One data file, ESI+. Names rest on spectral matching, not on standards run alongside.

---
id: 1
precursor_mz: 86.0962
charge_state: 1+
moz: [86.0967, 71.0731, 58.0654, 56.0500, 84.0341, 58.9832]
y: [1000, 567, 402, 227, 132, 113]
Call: Composition C5H12N+; not identified further. Class: Organonitrogen compounds. (p = 1.00). Retention time: 35 s. CE 53.
Assigned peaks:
56.0500 = C3H6N+
58.0654 = C3H8N+
86.0967 = C5H12N+ (precursor)

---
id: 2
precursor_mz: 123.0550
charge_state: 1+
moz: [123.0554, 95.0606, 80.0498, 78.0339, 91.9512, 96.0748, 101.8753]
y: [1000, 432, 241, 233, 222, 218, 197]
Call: Ion C6H7N2O+, likely [M+H]+ of C6H6N2O; structure open. (p = 0.92). Retention time: 36 s. CE 53.
Ranked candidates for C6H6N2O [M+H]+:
5% Nicotinamide, NC(=O)c1cccnc1
5% 2-amino-4-iminocyclohexa-2,5-dien-1-one, N=C1C=CC(=O)C(N)=C1
5% Isonicotinamide, NC(=O)c1ccncc1
3% 4,5-dihydro-1H-pyrrolo[3,4-b]pyrrol-6-one, O=C1NCc2cc[nH]c21
82% not listed
Assigned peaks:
78.0339 = C5H4N+
80.0498 = C5H6N+
95.0606 = C5H7N2+
123.0554 = C6H7N2O+ (precursor)

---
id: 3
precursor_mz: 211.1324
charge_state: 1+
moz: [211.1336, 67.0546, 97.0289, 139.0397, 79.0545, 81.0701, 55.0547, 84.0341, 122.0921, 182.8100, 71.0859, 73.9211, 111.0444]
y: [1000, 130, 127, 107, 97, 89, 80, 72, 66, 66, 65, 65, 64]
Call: Ion C12H19O3+, likely [M+H]+ of C12H18O3; structure open. Class: Pyrans. (p = 0.95). Retention time: 43 s. CE 53.
Ranked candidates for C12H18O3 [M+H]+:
11% 3-ethyl-4-hydroxy-6-(3-methylbutyl)pyran-2-one, CCc1c(O)cc(CCC(C)C)oc1=O
7% 4-hydroxy-6-heptylpyran-2-one, CCCCCCCc1cc(O)cc(=O)o1
6% CCCCCc1cc(O)c(CC)c(=O)o1 (in silico)
4% Childinin F, CCCCCc1oc(=O)cc(OC)c1C
3% 3-hexyl-4-hydroxy-6-methylpyran-2-one, CCCCCCc1c(O)cc(C)oc1=O
69% not listed
Assigned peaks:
55.0547 = C4H7+
67.0546 = C5H7+
71.0859 = C5H11+
79.0545 = C6H7+
81.0701 = C6H9+
97.0289 = C5H5O2+
111.0444 = C6H7O2+
139.0397 = C7H7O3+
211.1336 = C12H19O3+ (precursor)

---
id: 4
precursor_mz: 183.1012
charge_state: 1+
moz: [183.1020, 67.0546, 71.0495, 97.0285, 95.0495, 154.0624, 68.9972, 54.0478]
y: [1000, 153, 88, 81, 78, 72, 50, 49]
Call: Composition C10H15O3+; not identified further. (p = 1.00). Retention time: 43 s. CE 53.
Assigned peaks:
67.0546 = C5H7+
68.9972 = C3HO2+
71.0495 = C4H7O+
95.0495 = C6H7O+
97.0285 = C5H5O2+
154.0624 = C8H10O3+•
183.1020 = C10H15O3+ (precursor)

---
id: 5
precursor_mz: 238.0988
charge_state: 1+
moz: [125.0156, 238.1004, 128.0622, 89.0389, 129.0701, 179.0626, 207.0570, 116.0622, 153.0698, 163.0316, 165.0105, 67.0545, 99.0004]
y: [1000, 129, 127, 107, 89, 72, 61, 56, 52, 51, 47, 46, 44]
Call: Putatively Ketamine (C13H16ClNO, [M+H]+): CNC1(c2ccccc2Cl)CCCCC1=O. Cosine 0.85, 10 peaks. Retention time: 50 s. CE 53.
Assigned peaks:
67.0545 = C5H7+
89.0389 = C7H5+
99.0004 = C5H4Cl+
125.0156 = C7H6Cl+ chlorobenzyl
128.0622 = C10H8+•
129.0701 = C10H9+
163.0316 = C10H8Cl+
165.0105 = C9H6ClO+
238.1004 = C13H17ClNO+ (precursor)

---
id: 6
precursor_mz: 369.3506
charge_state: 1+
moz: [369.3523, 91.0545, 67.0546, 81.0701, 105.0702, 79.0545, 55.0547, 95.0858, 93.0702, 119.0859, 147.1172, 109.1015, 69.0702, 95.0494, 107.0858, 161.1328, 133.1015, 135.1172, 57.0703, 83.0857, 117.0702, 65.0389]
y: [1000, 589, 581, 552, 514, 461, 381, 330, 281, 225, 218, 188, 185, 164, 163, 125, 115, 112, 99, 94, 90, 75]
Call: Composition C27H45+; not identified further. (p = 0.98). Retention time: 53 s. CE 53.
Assigned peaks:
55.0547 = C4H7+
57.0703 = C4H9+
65.0389 = C5H5+
67.0546 = C5H7+
69.0702 = C5H9+
79.0545 = C6H7+
81.0701 = C6H9+
83.0857 = C6H11+
91.0545 = C7H7+
93.0702 = C7H9+
95.0858 = C7H11+
105.0702 = C8H9+
107.0858 = C8H11+
109.1015 = C8H13+
117.0702 = C9H9+
119.0859 = C9H11+
133.1015 = C10H13+
135.1172 = C10H15+
147.1172 = C11H15+
161.1328 = C12H17+
369.3523 = C27H45+ (precursor)

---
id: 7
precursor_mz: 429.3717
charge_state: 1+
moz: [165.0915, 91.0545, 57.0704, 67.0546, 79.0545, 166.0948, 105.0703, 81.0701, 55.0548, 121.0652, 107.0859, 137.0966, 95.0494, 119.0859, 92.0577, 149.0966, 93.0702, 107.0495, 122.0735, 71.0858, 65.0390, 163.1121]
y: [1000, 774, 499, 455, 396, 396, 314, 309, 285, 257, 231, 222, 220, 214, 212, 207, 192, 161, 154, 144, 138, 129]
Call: Composition C29H49O2+; not identified further. (p = 0.97). Retention time: 53 s. CE 53.
Assigned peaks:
55.0548 = C4H7+
57.0704 = C4H9+
65.0390 = C5H5+
67.0546 = C5H7+
71.0858 = C5H11+
79.0545 = C6H7+
81.0701 = C6H9+
91.0545 = C7H7+
93.0702 = C7H9+
95.0494 = C6H7O+
105.0703 = C8H9+
107.0495 = C7H7O+
107.0859 = C8H11+
119.0859 = C9H11+
121.0652 = C8H9O+
122.0735 = C8H10O+•
137.0966 = C9H13O+
149.0966 = C10H13O+
163.1121 = C11H15O+
165.0915 = C10H13O2+

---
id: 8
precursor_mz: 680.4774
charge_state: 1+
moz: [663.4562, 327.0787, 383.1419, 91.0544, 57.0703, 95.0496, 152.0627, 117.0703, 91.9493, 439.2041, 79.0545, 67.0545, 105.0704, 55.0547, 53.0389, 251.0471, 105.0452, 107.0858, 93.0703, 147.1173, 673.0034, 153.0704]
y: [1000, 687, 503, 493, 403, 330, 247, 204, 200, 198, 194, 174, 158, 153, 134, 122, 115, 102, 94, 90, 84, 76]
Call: Composition C42H67NO4P+; not identified further. Class: Organic phosphoric acids and derivatives. (p = 0.92). Retention time: 54 s. CE 53.
Assigned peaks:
53.0389 = C4H5+
55.0547 = C4H7+
57.0703 = C4H9+
67.0545 = C5H7+
79.0545 = C6H7+
91.0544 = C7H7+
93.0703 = C7H9+
95.0496 = C6H7O+
105.0704 = C8H9+
107.0858 = C8H11+
117.0703 = C9H9+
147.1173 = C11H15+
153.0704 = C12H9+
251.0471 = C12H12O4P+
327.0787 = C18H16O4P+
383.1419 = C22H24O4P+
439.2041 = C26H32O4P+
663.4562 = C42H64O4P+

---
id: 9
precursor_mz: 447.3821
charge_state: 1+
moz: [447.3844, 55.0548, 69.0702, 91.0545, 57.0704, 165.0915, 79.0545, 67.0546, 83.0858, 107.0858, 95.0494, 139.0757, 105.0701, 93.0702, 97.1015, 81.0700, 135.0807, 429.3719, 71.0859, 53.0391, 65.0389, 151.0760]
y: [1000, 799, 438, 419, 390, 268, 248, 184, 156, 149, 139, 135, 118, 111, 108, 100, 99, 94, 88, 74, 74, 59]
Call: Composition C29H51O3+; not identified further. Class: Prenol lipids. (p = 1.00). Retention time: 54 s. CE 53.
Assigned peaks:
53.0391 = C4H5+
55.0548 = C4H7+
57.0704 = C4H9+
65.0389 = C5H5+
67.0546 = C5H7+
69.0702 = C5H9+
71.0859 = C5H11+
79.0545 = C6H7+
81.0700 = C6H9+
83.0858 = C6H11+
91.0545 = C7H7+
93.0702 = C7H9+
95.0494 = C6H7O+
97.1015 = C7H13+
105.0701 = C8H9+
107.0858 = C8H11+
135.0807 = C9H11O+
139.0757 = C8H11O2+
151.0760 = C9H11O2+
165.0915 = C10H13O2+
447.3844 = C29H51O3+ (precursor)

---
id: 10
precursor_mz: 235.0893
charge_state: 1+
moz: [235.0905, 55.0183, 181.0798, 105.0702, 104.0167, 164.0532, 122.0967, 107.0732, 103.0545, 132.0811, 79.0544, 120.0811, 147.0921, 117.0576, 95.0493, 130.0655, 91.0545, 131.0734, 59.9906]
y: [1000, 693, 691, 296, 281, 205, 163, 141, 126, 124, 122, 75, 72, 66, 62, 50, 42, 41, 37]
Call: Ion C12H15N2OS+, likely [M+H]+ of C12H14N2OS; structure open. Class: Benzene and substituted derivatives. (p = 0.95). Retention time: 56 s. CE 53.
Ranked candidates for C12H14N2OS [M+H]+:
49% 2-(2,6-dimethylphenyl)imino-1,3-thiazinan-4-one, Cc1cccc(C)c1N=C1NC(=O)CCS1
13% 2-(2,4-dimethylphenyl)imino-1,3-thiazinan-4-one, Cc1ccc(N=C2NC(=O)CCS2)c(C)c1
38% not listed
Assigned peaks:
55.0183 = C3H3O+
59.9906 = CH2NS+
79.0544 = C6H7+
91.0545 = C7H7+
95.0493 = C6H7O+
103.0545 = C8H7+
104.0167 = C3H6NOS+
105.0702 = C8H9+
107.0732 = C7H9N+•
120.0811 = C8H10N+
122.0967 = C8H12N+
130.0655 = C9H8N+
132.0811 = C9H10N+
147.0921 = C9H11N2+
164.0532 = C9H10NS+
181.0798 = C9H13N2S+
235.0905 = C12H15N2OS+ (precursor)

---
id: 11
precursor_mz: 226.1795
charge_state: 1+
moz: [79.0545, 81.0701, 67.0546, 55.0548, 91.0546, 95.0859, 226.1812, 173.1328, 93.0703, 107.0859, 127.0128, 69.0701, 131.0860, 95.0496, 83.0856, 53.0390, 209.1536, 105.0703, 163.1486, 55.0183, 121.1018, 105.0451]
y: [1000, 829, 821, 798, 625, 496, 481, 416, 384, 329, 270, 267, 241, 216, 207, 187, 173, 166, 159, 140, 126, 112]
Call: Composition C13H24NO2+; not identified further. (p = 1.00). Retention time: 57 s. CE 53.
Assigned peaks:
53.0390 = C4H5+
55.0183 = C3H3O+
55.0548 = C4H7+
67.0546 = C5H7+
69.0701 = C5H9+
79.0545 = C6H7+
81.0701 = C6H9+
83.0856 = C6H11+
91.0546 = C7H7+
93.0703 = C7H9+
95.0496 = C6H7O+
95.0859 = C7H11+
105.0703 = C8H9+
107.0859 = C8H11+
121.1018 = C9H13+
131.0860 = C10H11+
163.1486 = C12H19+
173.1328 = C13H17+
209.1536 = C13H21O2+
226.1812 = C13H24NO2+ (precursor)

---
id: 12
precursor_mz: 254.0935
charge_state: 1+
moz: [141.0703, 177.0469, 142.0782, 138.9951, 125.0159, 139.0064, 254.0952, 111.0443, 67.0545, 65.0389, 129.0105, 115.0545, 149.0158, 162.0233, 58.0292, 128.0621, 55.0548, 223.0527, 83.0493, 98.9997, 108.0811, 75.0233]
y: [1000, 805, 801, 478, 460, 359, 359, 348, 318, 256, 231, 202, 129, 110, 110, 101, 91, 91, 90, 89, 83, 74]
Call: Ion C13H17ClNO2+, likely [M+H]+ of C13H16ClNO2; structure open. (p = 0.74). Retention time: 60 s. CE 53.
Ranked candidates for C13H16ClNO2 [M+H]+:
35% Cyclohexanone, 2-(2-chlorophenyl)-6-hydroxy-2-(methylamino), CNC1(c2ccccc2Cl)CCCC(O)C1=O
12% CNC1(c2ccccc2Cl)CCC(O)CC1=O
53% not listed
Assigned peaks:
55.0548 = C4H7+
58.0292 = C2H4NO+
65.0389 = C5H5+
67.0545 = C5H7+
83.0493 = C5H7O+
98.9997 = C5H4Cl+
108.0811 = C7H10N+
111.0443 = C6H7O2+
115.0545 = C9H7+
125.0159 = C7H6Cl+
128.0621 = C10H8+•
129.0105 = C6H6ClO+
138.9951 = C7H4ClO+
141.0703 = C11H9+
142.0782 = C11H10+•
149.0158 = C9H6Cl+
162.0233 = C10H7Cl+•
177.0469 = C11H10Cl+
223.0527 = C12H12ClO2+
254.0952 = C13H17ClNO2+ (precursor)

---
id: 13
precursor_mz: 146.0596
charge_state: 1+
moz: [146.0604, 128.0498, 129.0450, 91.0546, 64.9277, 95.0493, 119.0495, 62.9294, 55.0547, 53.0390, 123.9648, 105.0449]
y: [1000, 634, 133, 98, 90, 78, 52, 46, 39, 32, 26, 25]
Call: Composition C9H8NO+; not identified further. Class: Isoquinolines and derivatives. (p = 1.00). Retention time: 64 s. CE 53.
Assigned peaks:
53.0390 = C4H5+
91.0546 = C7H7+
119.0495 = C8H7O+
128.0498 = C9H6N+
146.0604 = C9H8NO+ (precursor)

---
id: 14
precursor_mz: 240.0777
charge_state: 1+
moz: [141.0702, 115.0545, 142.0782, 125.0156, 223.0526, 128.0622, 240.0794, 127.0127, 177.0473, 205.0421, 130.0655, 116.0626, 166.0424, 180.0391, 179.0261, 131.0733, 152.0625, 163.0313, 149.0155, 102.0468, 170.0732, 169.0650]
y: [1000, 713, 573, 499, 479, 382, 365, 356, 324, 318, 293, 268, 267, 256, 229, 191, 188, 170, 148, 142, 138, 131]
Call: Composition C12H15ClNO2+; not identified further. Class: Benzene and substituted derivatives. (p = 0.99). Retention time: 64 s. CE 53.
Assigned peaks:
102.0468 = C8H6+•
115.0545 = C9H7+
116.0626 = C9H8+•
125.0156 = C7H6Cl+
128.0622 = C10H8+•
130.0655 = C9H8N+
131.0733 = C9H9N+•
141.0702 = C11H9+
142.0782 = C11H10+•
149.0155 = C9H6Cl+
152.0625 = C12H8+•
163.0313 = C10H8Cl+
166.0424 = C9H9ClN+
169.0650 = C9H12ClN+•
170.0732 = C9H13ClN+
177.0473 = C11H10Cl+
179.0261 = C10H8ClO+
205.0421 = C12H10ClO+
223.0526 = C12H12ClO2+
240.0794 = C12H15ClNO2+ (precursor)

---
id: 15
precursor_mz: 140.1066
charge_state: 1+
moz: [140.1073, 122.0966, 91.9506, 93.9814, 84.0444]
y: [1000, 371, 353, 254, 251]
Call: Composition C8H14NO+; not identified further. (p = 0.95). Retention time: 67 s. CE 53.
Assigned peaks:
84.0444 = C4H6NO+
122.0966 = C8H12N+
140.1073 = C8H14NO+ (precursor)

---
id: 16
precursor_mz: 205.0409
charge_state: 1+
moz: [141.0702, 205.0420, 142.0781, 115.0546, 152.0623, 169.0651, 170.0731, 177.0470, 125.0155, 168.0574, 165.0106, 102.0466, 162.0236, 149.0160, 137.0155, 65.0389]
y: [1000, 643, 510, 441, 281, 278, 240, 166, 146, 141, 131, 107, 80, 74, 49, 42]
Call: Composition C12H10ClO+; not identified further. May be an in-source fragment. (p = 0.99). Retention time: 67 s. CE 53.
Assigned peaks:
65.0389 = C5H5+
102.0466 = C8H6+•
115.0546 = C9H7+
125.0155 = C7H6Cl+
137.0155 = C8H6Cl+
141.0702 = C11H9+
142.0781 = C11H10+•
149.0160 = C9H6Cl+
152.0623 = C12H8+•
165.0106 = C9H6ClO+
169.0651 = C12H9O+
170.0731 = C12H10O+•
177.0470 = C11H10Cl+
205.0420 = C12H10ClO+ (precursor)

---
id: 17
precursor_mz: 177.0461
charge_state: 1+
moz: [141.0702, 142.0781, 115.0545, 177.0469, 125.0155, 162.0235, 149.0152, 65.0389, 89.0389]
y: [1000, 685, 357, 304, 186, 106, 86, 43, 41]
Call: Composition C11H10Cl+; not identified further. May be an in-source fragment. (p = 0.99). Retention time: 67 s. CE 53.
Assigned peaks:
65.0389 = C5H5+
89.0389 = C7H5+
115.0545 = C9H7+
125.0155 = C7H6Cl+
141.0702 = C11H9+
142.0781 = C11H10+•
149.0152 = C9H6Cl+
162.0235 = C10H7Cl+•
177.0469 = C11H10Cl+ (precursor)

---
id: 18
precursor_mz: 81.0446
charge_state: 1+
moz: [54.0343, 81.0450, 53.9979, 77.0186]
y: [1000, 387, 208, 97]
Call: Ion C4H5N2+, likely [M+H]+ of C4H4N2; structure open. (p = 0.96). Retention time: 70 s. CE 53.
Ranked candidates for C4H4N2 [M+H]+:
37% Pyrimidine, c1cncnc1
28% Pyrazine, c1cnccn1
11% Pyridazine, c1ccnnc1
24% not listed
Assigned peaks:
54.0343 = C3H4N+
81.0450 = C4H5N2+ (precursor)

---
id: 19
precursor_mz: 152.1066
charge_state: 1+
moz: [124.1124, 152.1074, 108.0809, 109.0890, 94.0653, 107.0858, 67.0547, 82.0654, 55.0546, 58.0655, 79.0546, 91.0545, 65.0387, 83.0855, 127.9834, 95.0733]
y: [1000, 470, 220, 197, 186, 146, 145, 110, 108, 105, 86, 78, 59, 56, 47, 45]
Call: Ion C9H14NO+, likely [M+H]+ of C9H13NO; structure open. (p = 0.86). Retention time: 70 s. CE 53.
Assigned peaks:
55.0546 = C4H7+
58.0655 = C3H8N+
65.0387 = C5H5+
67.0547 = C5H7+
79.0546 = C6H7+
82.0654 = C5H8N+
83.0855 = C6H11+
91.0545 = C7H7+
94.0653 = C6H8N+
107.0858 = C8H11+
108.0809 = C7H10N+
124.1124 = C8H14N+
152.1074 = C9H14NO+ (precursor)

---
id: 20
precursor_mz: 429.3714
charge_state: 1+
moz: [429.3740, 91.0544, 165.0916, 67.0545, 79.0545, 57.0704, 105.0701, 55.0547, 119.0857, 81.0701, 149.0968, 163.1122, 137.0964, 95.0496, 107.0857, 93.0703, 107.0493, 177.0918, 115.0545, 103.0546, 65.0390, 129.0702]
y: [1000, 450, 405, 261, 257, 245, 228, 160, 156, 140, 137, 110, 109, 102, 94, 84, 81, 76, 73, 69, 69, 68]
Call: Composition C29H49O2+; not identified further. (p = 0.97). Retention time: 73 s. CE 53.
Assigned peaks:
55.0547 = C4H7+
57.0704 = C4H9+
65.0390 = C5H5+
67.0545 = C5H7+
79.0545 = C6H7+
81.0701 = C6H9+
91.0544 = C7H7+
93.0703 = C7H9+
95.0496 = C6H7O+
103.0546 = C8H7+
105.0701 = C8H9+
107.0493 = C7H7O+
107.0857 = C8H11+
115.0545 = C9H7+
119.0857 = C9H11+
129.0702 = C10H9+
137.0964 = C9H13O+
149.0968 = C10H13O+
163.1122 = C11H15O+
165.0916 = C10H13O2+
177.0918 = C11H13O2+
429.3740 = C29H49O2+ (precursor)

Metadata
Organism: Rattus norvegicus
Acquired on: Thermo Q Exactive Orbitrap
Material: serum
Time: 3 weeks treatment
Treatment: vehicle (saline)
Health: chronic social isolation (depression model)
This injection: group: Chronic social isolation
Study: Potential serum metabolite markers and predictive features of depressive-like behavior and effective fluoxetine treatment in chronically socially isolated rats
